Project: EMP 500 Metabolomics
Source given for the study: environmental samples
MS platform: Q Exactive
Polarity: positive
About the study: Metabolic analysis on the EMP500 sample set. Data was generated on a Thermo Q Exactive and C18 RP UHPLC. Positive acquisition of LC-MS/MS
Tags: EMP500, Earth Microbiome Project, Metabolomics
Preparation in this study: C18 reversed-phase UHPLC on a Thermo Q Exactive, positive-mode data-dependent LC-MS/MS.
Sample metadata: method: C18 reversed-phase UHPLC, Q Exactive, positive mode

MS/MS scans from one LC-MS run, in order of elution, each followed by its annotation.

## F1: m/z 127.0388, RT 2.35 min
'69.0338','3'
'81.0336','37' [C5H5O+ loss of CH2O2]
'109.0284','100' [C6H5O2+ loss of H2O]
'110.0317','4'
'127.0390','11' [C6H7O3+ precursor]
The ion is C6H7O3+.

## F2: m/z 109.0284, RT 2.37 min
'53.0391','12' [C4H5+ loss of C2O2]
'67.0546','15'
'77.9989','4'
'81.0336','100' [C5H5O+ loss of CO]
'81.0700','7'
'82.0369','3'
'86.0065','5'
'87.0041','46'
'96.0093','5'
'109.0284','32' [C6H5O2+ precursor]
The ion is C6H5O2+.
Possible structures (probability): 1,4-benzoquinone, O=C1C=CC(=O)C=C1 as [M+H]+ (27%) | 5-Hydroxymethyl-2-furancarboxaldehyde, O=Cc1ccc(CO)o1 as [M+H-H2O]+ (10%) | 1,2-Benzoquinone, O=C1C=CC=CC1=O as [M+H]+ (6%) | something else (57%)

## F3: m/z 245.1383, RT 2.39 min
'79.0544','18' [C6H7+ loss of C6H14O5]
'93.0699','23' [C7H9+ loss of C5H12O5]
'121.1012','85' [C9H13+ loss of C3H8O5]
'135.1168','27' [C10H15+ loss of C2H6O5]
'139.1117','42' [C9H15O+ loss of C3H6O4]
'145.1011','21' [C11H13+ loss of CH8O5]
'163.1117','51' [C11H15O+ loss of CH6O4]
'185.1172','21' [C10H17O3+ loss of C2H4O2]
'227.1278','40' [C12H19O4+ loss of H2O]
'245.1381','100' [C12H21O5+ precursor]
Likely formula C12H20O5 ([M+H]+, ion C12H21O5+).
Possible structures for C12H20O5 [M+H]+ (probability): Pandangolide 1a, CC1CCCCCC(O)C(=O)C(O)CC(=O)O1 (9%) | 6-[5-(carboxymethyl)oxolan-2-yl]hexanoic acid, O=C(O)CCCCCC1CCC(CC(=O)O)O1 (5%) | O=C(O)CCCCCCCC1OC(=O)CC1O (3%) | something else (83%)

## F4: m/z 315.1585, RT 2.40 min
'107.0492','100' [C7H7O+]
'108.0524','4'
'133.0648','66' [C9H9O+ loss of C10H14O3]
'149.0598','5'
'177.0910','4'
'191.1066','5'
'250.0943','4'
'268.1047','8'
'296.0993','16'
'297.1021','5'
C19H22O4, [M+H]+: Platyphyllonol or an isomer (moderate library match). O=C(CCc1ccc(O)cc1)CC(O)CCc1ccc(O)cc1. Class: Diarylheptanoids.

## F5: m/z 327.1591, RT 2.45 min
'59.0496','46' [C3H7O+]
'89.0597','71'
'99.0441','21' [C5H7O2+]
'125.0961','16' [C8H13O+]
'133.0648','36' [C9H9O+ loss of C11H14O3]
'133.0859','36'
'135.0804','14' [C9H11O+ loss of C11H12O3]
'137.0597','100' [C8H9O2+ loss of C12H14O2]
'151.0754','16' [C9H11O2+ loss of C11H12O2]
'163.0754','70' [C10H11O2+ loss of C10H12O2]
The ion is C20H23O4+.

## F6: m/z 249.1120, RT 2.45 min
'129.0698','7' [C10H9+ loss of C4H8O4]
'131.0856','12' [C10H11+ loss of C4H6O4]
'159.0806','23' [C11H11O+ loss of C3H6O3]
'161.0962','7' [C11H13O+ loss of C3H4O3]
'171.0804','5' [C12H11O+ loss of C2H6O3]
'187.0754','19' [C12H11O2+ loss of C2H6O2]
'189.0910','11' [C12H13O2+ loss of C2H4O2]
'204.0782','10' [C12H12O3+•]
'231.1017','8' [C14H15O3+ loss of H2O]
'249.1121','100' [C14H17O4+ precursor]
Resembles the [M+H-H2O]+ spectrum of 1-[3-hydroxy-2-(2-hydroxypropan-2-yl)-2,3-dihydro-1-benzofuran-5-yl]ethanone (CC(=O)c1ccc2c(c1)C(O)C(C(C)(C)O)O2, m/z 219.1016); the precursor differs by +CH2O. (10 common, 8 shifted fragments) Ion formula C14H17O4+. The link is tentative.

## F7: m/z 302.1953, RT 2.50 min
'86.0237','18' [C3H4NO2+]
'101.0597','26' [C5H9O2+]
'112.1121','22' [C7H14N+ loss of C8H14O5]
'132.0292','100' [C4H6NO4+ loss of C11H22O]
'142.0863','64' [C7H12NO2+ loss of C8H16O3]
'188.0918','80' [C8H14NO4+ loss of C7H14O]
'241.0976','37'
'242.1011','13'
'256.1905','40' [C14H26NO3+ loss of CH2O2]
'283.1074','21'
Likely formula C15H27NO5 ([M+H]+, ion C15H28NO5+). Class: Carboxylic acids and derivatives.

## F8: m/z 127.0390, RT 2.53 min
'69.0338','3'
'81.0337','35' [C5H5O+ loss of CH2O2]
'84.9598','2'
'109.0284','100' [C6H5O2+ loss of H2O]
'110.0317','4'
'127.0390','12' [C6H7O3+ precursor]
The ion is C6H7O3+.

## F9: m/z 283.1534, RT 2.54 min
'89.0598','100' [C4H9O2+ loss of C11H14O3]
'99.0441','22' [C5H7O2+ loss of C10H16O3]
'107.0492','42' [C7H7O+ loss of C8H16O4]
'133.0860','42' [C6H13O3+ loss of C9H10O2]
'135.1168','15' [C10H15+ loss of C5H8O5]
'163.1118','24' [C11H15O+ loss of C4H8O4]
'223.1330','17' [C13H19O3+ loss of C2H4O2]
'227.1280','24' [C12H19O4+ loss of C3H4O]
'247.1325','14' [C15H19O3+ loss of 2 H2O]
'265.1435','22' [C15H21O4+ loss of H2O]
The ion is C15H23O5+.

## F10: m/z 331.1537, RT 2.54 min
'137.0598','53' [C8H9O2+ loss of C11H14O3]
'149.0599','16' [C9H9O2+ loss of C10H14O3]
'151.0755','100' [C9H11O2+ loss of C10H12O3]
'163.0755','24' [C10H11O2+ loss of C9H12O3]
'167.1430','16' [C11H19O+ loss of C8H4O4]
'189.0910','31' [C12H13O2+ loss of C7H10O3]
'227.1068','31' [C15H15O2+ loss of C4H8O3]
'255.1014','29' [C16H15O3+ loss of C3H8O2]
'285.1116','18' [C17H17O4+ loss of C2H6O]
'287.1273','33' [C17H19O4+ loss of C2H4O]
The ion is C19H23O5+.

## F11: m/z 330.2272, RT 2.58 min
'93.0698','44' [C7H9+]
'95.0855','52' [C7H11+]
'107.0856','66' [C8H11+]
'125.0597','53' [C7H9O2+]
'125.0961','52' [C8H13O+]
'137.0597','54' [C8H9O2+ loss of C9H23NO3]
'151.0755','60' [C9H11O2+ loss of C8H21NO3]
'167.1431','73' [C11H19O+ loss of C6H13NO4]
'195.1014','54'
'213.1119','100' [C11H17O4+ loss of C6H15NO]
Likely formula C17H28O5 ([M+NH4]+, ion C17H32NO5+).

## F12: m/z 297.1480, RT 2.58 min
'70.0654','23'
'87.0441','45' [C4H7O2+]
'99.0440','23' [C5H7O2+ loss of C14H14O]
'109.0648','31' [C7H9O+ loss of C12H12O2]
'125.0961','34' [C8H13O+ loss of C11H8O2]
'131.0492','30' [C9H7O+ loss of C10H14O2]
'211.0755','100' [C14H11O2+ loss of C5H10O]
'225.0910','45' [C15H13O2+ loss of C4H8O]
'237.0909','30' [C16H13O2+ loss of C3H8O]
'279.1371','66' [C19H19O2+ loss of H2O]
Level 4: C19H21O3+.

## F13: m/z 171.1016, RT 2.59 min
'55.0183','5' [C3H3O+ loss of C6H12O2]
'55.0547','38' [C4H7+ loss of C5H8O3]
'67.0546','3'
'69.0702','25' [C5H9+ loss of C4H6O3]
'83.0856','100' [C6H11+ loss of C3H4O3]
'84.0889','3'
'93.0699','8' [C7H9+ loss of C2H6O3]
'97.0648','4'
'111.0805','21' [C7H11O+ loss of C2H4O2]
'121.0648','4'
The ion is C9H15O3+.

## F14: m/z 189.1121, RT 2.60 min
'55.0547','19' [C4H7+ loss of C5H10O4]
'69.0702','13' [C5H9+ loss of C4H8O4]
'83.0857','100' [C6H11+ loss of C3H6O4]
'93.0699','5' [C7H9+ loss of C2H8O4]
'111.0805','61' [C7H11O+ loss of C2H6O3]
'129.0910','6' [C7H13O2+ loss of C2H4O2]
'139.0754','23' [C8H11O2+ loss of CH6O2]
'143.1067','11' [C8H15O2+ loss of CH2O2]
'157.0860','24' [C8H13O3+ loss of CH4O]
'189.1122','26' [C9H17O4+ precursor]
The ion is C9H17O4+.

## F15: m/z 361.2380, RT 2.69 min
'59.0483','22' [C3H7O+]
'107.0837','23'
'125.0943','17'
'251.1794','28' [C19H23+ loss of C3H10O4]
'269.1897','29' [C19H25O+ loss of C3H8O3]
'287.2001','100' [C19H27O2+ loss of C3H6O2]
'297.2206','17' [C21H29O+ loss of CH2O2 + H2O]
'315.2317','96' [C21H31O2+ loss of CH2O2]
'343.2276','46' [C22H31O3+ loss of H2O]
'361.2411','24' [C22H33O4+ precursor]
Likely formula C22H32O4 ([M+H]+, ion C22H33O4+).
Possible structures for C22H32O4 [M+H]+ (probability): 9alpha-hydroxy-3-oxo-23,24-bisnorchol-4-en-22-oate, CC(C(=O)O)C1CCC2C3CCC4=CC(=O)CCC4(C)C3(O)CCC12C (38%) | CC(C(=O)O)C1CCC2C3CCC4CC5CCC4(C)C3(O5)C(=O)CC12C (17%) | CC(C(=O)O)C1CCC2C3CCC4CC(=O)CCC4(C)C3C(=O)CC12C (5%) | something else (40%)

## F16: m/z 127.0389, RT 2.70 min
'69.0338','3'
'81.0336','37' [C5H5O+ loss of CH2O2]
'83.0492','2'
'84.9597','2'
'109.0284','100' [C6H5O2+ loss of H2O]
'110.0316','4'
'127.0389','12' [C6H7O3+ precursor]
The ion is C6H7O3+.

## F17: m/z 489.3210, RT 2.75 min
'107.0856','50' [C8H11+]
'135.0804','63' [C9H11O+]
'145.1012','71' [C11H13+]
'159.1170','98' [C12H15+]
'161.0962','89' [C11H13O+]
'201.1274','97' [C14H17O+]
'395.2572','50' [C26H35O3+ loss of C3H10O3]
'423.2897','72' [C28H39O3+ loss of CH6O3]
'441.3001','100' [C28H41O4+ loss of CH4O2]
'453.3000','93' [C29H41O4+ loss of 2 H2O]
The ion is C29H45O6+.

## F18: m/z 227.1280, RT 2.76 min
'81.0700','13' [C6H9+ loss of C6H10O4]
'93.0699','22' [C7H9+ loss of C5H10O4]
'95.0855','34' [C7H11+ loss of C5H8O4]
'107.0855','22' [C8H11+ loss of C4H8O4]
'121.1011','16' [C9H13+ loss of C3H6O4]
'135.1168','68' [C10H15+ loss of C2H4O4]
'145.1012','33' [C11H13+ loss of CH6O4]
'163.1118','100' [C11H15O+ loss of CH2O2 + H2O]
'181.1223','18' [C11H17O2+ loss of CH2O2]
'227.1279','88' [C12H19O4+ precursor]
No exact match. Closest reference: Dodecanedioic acid, O=C(O)CCCCCCCCCCC(=O)O ([M+H]+ 231.1591), shifted by -4.0313 (-H4). 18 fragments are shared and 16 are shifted. Likely C12H18O4, observed as [M+H]+. Treat the relationship as a lead only.

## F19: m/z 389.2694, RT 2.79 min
'89.0598','100'
'95.0855','25' [C7H11+]
'107.0856','34' [C8H11+]
'125.0961','22' [C8H13O+]
'133.0860','61'
'145.1013','24' [C11H13+]
'335.2365','33' [C24H31O+ loss of 3 H2O]
'353.2478','70' [C24H33O2+ loss of 2 H2O]
'371.2637','34'
'389.2728','33' [C24H37O4+ precursor]
The ion is C24H37O4+. Class: Steroids and steroid derivatives.

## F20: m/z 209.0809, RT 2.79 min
'91.0542','20' [C7H7+ loss of C4H6O4]
'93.0335','28' [C6H5O+ loss of C5H8O3]
'93.0699','26' [C7H9+ loss of C4H4O4]
'106.0413','56' [C7H6O+•]
'121.0648','71' [C8H9O+ loss of C3H4O3]
'125.0597','22' [C7H9O2+ loss of C4H4O2]
'149.0598','100' [C9H9O2+ loss of C2H4O2]
'153.0910','27' [C9H13O2+ loss of C2O2]
'177.0546','35' [C10H9O3+ loss of CH4O]
'181.0859','19' [C10H13O3+ loss of CO]
The ion is C11H13O4+.

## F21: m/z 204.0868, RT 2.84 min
'60.0448','100' [C2H6NO+ loss of C6H8O4]
'84.0445','13' [C4H6NO+ loss of C4H8O4]
'96.0444','40' [C5H6NO+ loss of C3H8O4]
'97.0284','31' [C5H5O2+ loss of C3H9NO3]
'114.0550','54' [C5H8NO2+ loss of C3H6O3]
'126.0550','24' [C6H8NO2+ loss of C2H6O3]
'138.0550','14' [C7H8NO2+ loss of CH6O3]
'168.0657','14' [C8H10NO3+ loss of 2 H2O]
'184.0934','23'
'204.0868','54' [C8H14NO5+ precursor]
The ion is C8H14NO5+. Class: Organooxygen compounds.

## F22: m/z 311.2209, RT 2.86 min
'71.0494','30' [C4H7O+]
'105.0699','26' [C8H9+]
'107.0855','51' [C8H11+]
'125.0961','100' [C8H13O+ loss of C10H18O3]
'127.1117','40' [C8H15O+ loss of C10H16O3]
'155.1067','29' [C9H15O2+ loss of C9H16O2]
'175.1482','38' [C13H19+ loss of C5H12O4]
'189.1274','28'
'193.1587','58' [C13H21O+ loss of C5H10O3]
'211.1693','44' [C13H23O2+ loss of C5H8O2]
The ion is C18H31O4+.

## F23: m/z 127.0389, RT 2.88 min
'69.0338','3'
'81.0336','36' [C5H5O+ loss of CH2O2]
'84.9597','2'
'109.0284','100' [C6H5O2+ loss of H2O]
'110.0316','4'
'127.0389','12' [C6H7O3+ precursor]
The ion is C6H7O3+.

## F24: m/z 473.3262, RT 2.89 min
'93.0700','64' [C7H9+]
'95.0856','75' [C7H11+]
'107.0856','100' [C8H11+]
'109.1013','60' [C8H13+]
'119.0855','62' [C9H11+]
'121.1012','65' [C9H13+]
'125.0962','65' [C8H13O+]
'133.1012','67' [C10H13+]
'145.1012','58' [C11H13+]
'159.1170','63' [C12H15+]
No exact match. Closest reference: alisol A 24-acetate, CC(=O)OC(C(O)CC(C)C1=C2CC(O)C3C4(C)CCC(=O)C(C)(C)C4CCC3(C)C2(C)CC1)C(C)(C)O ([M+H-H2O]+ 515.3731), shifted by -42.0470 (-C3H6). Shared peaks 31, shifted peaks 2. Ion formula C29H45O5+. The formula is firmer than the structure.

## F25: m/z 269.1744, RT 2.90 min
'67.0546','54' [C5H7+]
'73.0287','47'
'81.0700','100' [C6H9+ loss of C9H16O4]
'93.0699','92' [C7H9+ loss of C8H16O4]
'95.0855','62' [C7H11+ loss of C8H14O4]
'107.0855','86' [C8H11+ loss of C7H14O4]
'121.1012','49' [C9H13+ loss of C6H12O4]
'149.1326','43' [C11H17+ loss of C4H8O4]
'159.1170','50' [C12H15+ loss of C3H10O4]
'233.1541','49' [C15H21O2+ loss of 2 H2O]
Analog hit: FA 18:2;O3 | [M+H-H2O]+ | delta -42.0470 | -C3H6. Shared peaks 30, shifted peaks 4. Ion formula C15H25O4+. The formula is firmer than the structure.

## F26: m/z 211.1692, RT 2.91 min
'71.0494','24' [C4H7O+ loss of C9H16O]
'95.0855','21' [C7H11+ loss of C6H12O2]
'99.0441','90' [C5H7O2+ loss of C8H16]
'105.0335','36'
'107.0855','21' [C8H11+ loss of C5H12O2]
'119.0856','25'
'133.1012','46' [C10H13+ loss of C3H10O2]
'135.1168','100' [C10H15+ loss of C3H8O2]
'149.0598','67'
'175.1482','56' [C13H19+ loss of 2 H2O]
Likely formula C13H22O2 ([M+H]+, ion C13H23O2+).

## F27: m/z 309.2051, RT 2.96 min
'71.0494','37' [C4H7O+]
'99.0440','100' [C5H7O2+]
'109.0648','29' [C7H9O+]
'123.0804','41' [C8H11O+ loss of C10H18O3]
'125.0961','31' [C8H13O+ loss of C10H16O3]
'163.1117','60' [C11H15O+ loss of C7H14O3]
'205.1224','28' [C13H17O2+ loss of C5H12O2]
'273.1845','31' [C18H25O2+ loss of 2 H2O]
'291.1938','52'
'309.2042','59' [C18H29O4+ precursor]
The ion is C18H29O4+.

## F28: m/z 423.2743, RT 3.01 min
'81.0699','28' [C6H9+]
'93.0698','29' [C7H9+]
'95.0855','39' [C7H11+]
'107.0855','43' [C8H11+]
'121.1011','31' [C9H13+]
'145.1010','49' [C11H13+]
'341.2476','100' [C23H33O2+ loss of CH6O4]
'351.2320','59' [C24H31O2+ loss of H8O4]
'369.2427','75' [C24H33O3+ loss of 3 H2O]
'387.2535','54' [C24H35O4+ loss of 2 H2O]
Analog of 12-Ketolithocholic acid (CC(CCC(=O)O)C1CCC2C3CCC4CC(O)CCC4(C)C3CC(=O)C12C); mass difference +31.9898, +O2. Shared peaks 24, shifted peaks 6. Likely C24H38O6, observed as [M+H]+. The link is tentative.

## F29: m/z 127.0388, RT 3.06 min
'69.0337','3'
'81.0336','37' [C5H5O+ loss of CH2O2]
'84.9597','2'
'109.0284','100' [C6H5O2+ loss of H2O]
'110.0317','4'
'127.0389','12' [C6H7O3+ precursor]
The ion is C6H7O3+.

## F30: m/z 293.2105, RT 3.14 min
'81.0700','39' [C6H9+]
'93.0698','46' [C7H9+]
'95.0855','49' [C7H11+ loss of C11H18O3]
'99.0440','100' [C5H7O2+ loss of C13H22O]
'107.0855','45' [C8H11+ loss of C10H18O3]
'119.0854','38' [C9H11+ loss of C9H18O3]
'147.1167','40' [C11H15+ loss of C7H14O3]
'183.1016','43' [C10H15O3+ loss of C8H14]
'275.1996','69' [C18H27O2+ loss of H2O]
'293.2116','48' [C18H29O3+ precursor]
The ion is C18H29O3+. Class: Fatty Acyls.

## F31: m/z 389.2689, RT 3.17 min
'89.0586','46'
'107.0854','28' [C8H11+]
'133.0847','29'
'145.1011','55' [C11H13+]
'147.1167','43' [C11H15+]
'307.2411','46' [C23H31+ loss of CH6O4]
'325.2521','100' [C23H33O+ loss of CH2O2 + H2O]
'335.2366','44' [C24H31O+ loss of 3 H2O]
'353.2474','67' [C24H33O2+ loss of 2 H2O]
'371.2604','37'
The ion is C24H37O4+. Class: Steroids and steroid derivatives. Possibly formed in the source.

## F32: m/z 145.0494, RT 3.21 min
'69.0338','22' [C4H5O+ loss of C2H4O3]
'71.0494','27' [C4H7O+ loss of C2H2O3]
'84.9598','17'
'85.0285','29' [C4H5O2+ loss of C2H4O2]
'97.0284','33' [C5H5O2+ loss of CH4O2]
'99.0440','100' [C5H7O2+ loss of CH2O2]
'121.9661','25'
'122.0192','38'
'127.0389','37' [C6H7O3+ loss of H2O]
'145.0495','31' [C6H9O4+ precursor]
The ion is C6H9O4+.

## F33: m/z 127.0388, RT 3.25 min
'69.0337','3'
'81.0336','37' [C5H5O+ loss of CH2O2]
'84.9597','3'
'109.0284','100' [C6H5O2+ loss of H2O]
'110.0316','4'
'127.0389','12' [C6H7O3+ precursor]
The ion is C6H7O3+.

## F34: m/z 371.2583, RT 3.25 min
'73.0287','8' [C3H5O2+]
'89.0597','100'
'95.0855','5' [C7H11+]
'107.0855','6' [C8H11+]
'109.1012','6' [C8H13+]
'133.0859','51'
'177.1124','10'
'183.1018','7' [C10H15O3+ loss of C14H20]
'353.2485','9' [C24H33O2+ loss of H2O]
'371.2623','7' [C24H35O3+ precursor]
The ion is C24H35O3+. This ion alone may not settle the call.

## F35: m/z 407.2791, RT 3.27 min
'81.0699','37' [C6H9+]
'95.0854','45' [C7H11+]
'107.0855','53' [C8H11+]
'109.1012','55' [C8H13+]
'125.0960','36' [C8H13O+]
'229.0745','63'
'325.2523','50' [C23H33O+ loss of CH6O4]
'353.2477','64' [C24H33O2+ loss of 3 H2O]
'371.2587','100' [C24H35O3+ loss of 2 H2O]
'389.2699','47' [C24H37O4+ loss of H2O]
Likely formula C24H38O5 ([M+H]+, ion C24H39O5+).
Possible structures for C24H38O5 [M+H]+ (probability): CC1CCCC2CC(CO)C(C)CC23OC(=O)C2(C)C(=O)C(C)C(OC23)C(C)C1 (7%) | CC(CCC(=O)O)C1CCC2C3C(=O)C(O)C4CC(O)CCC4(C)C3CCC12C (4%) | something else (89%)

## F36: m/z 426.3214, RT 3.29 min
'81.0700','28' [C6H9+]
'95.0854','30' [C7H11+]
'99.0440','30' [C5H7O2+]
'101.0597','43' [C5H9O2+]
'107.0855','37' [C8H11+]
'109.1011','27' [C8H13+]
'125.0959','27' [C8H13O+]
'133.1011','27' [C10H13+]
'355.2634','100' [C24H35O2+ loss of H9NO3]
'373.2737','40' [C24H37O3+ loss of 2 H2O + NH3]
Likely formula C24H40O5 ([M+NH4]+, ion C24H44NO5+).
Possible structures for C24H40O5 [M+NH4]+ (probability): CC=C(C)C1CC=C(C)CCCC(C)C(O)C(C)C(=O)C(C)(C)C(O)CC(=O)O1 (7%) | Muricholic acid, CC(CCC(=O)O)C1CCC2C3C(O)C(O)C4CC(O)CCC4(C)C3CCC12C (6%) | cholic acid, CC(CCC(=O)O)C1CCC2C3C(O)CC4CC(O)CCC4(C)C3CC(O)C12C (5%) | something else (82%)

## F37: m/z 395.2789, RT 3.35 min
'85.0649','33' [C5H9O+]
'107.0855','40' [C8H11+]
'109.1012','34' [C8H13+]
'125.0961','100' [C8H13O+]
'127.1117','64' [C8H15O+]
'155.1066','40' [C9H15O2+]
'165.1274','37' [C11H17O+]
'189.1272','35' [C13H17O+]
'221.1536','33' [C14H21O2+ loss of C9H18O3]
'377.2694','32' [C23H37O4+ loss of H2O]
The ion is C23H39O5+.

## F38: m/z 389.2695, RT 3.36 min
'89.0597','100'
'93.0699','20' [C7H9+]
'95.0855','18' [C7H11+]
'107.0854','17' [C8H11+]
'125.0960','16' [C8H13O+]
'133.0859','62'
'177.1125','18'
'335.2363','20' [C24H31O+ loss of 3 H2O]
'353.2480','59' [C24H33O2+ loss of 2 H2O]
'371.2630','37'
The ion is C24H37O4+. Class: Steroids and steroid derivatives.
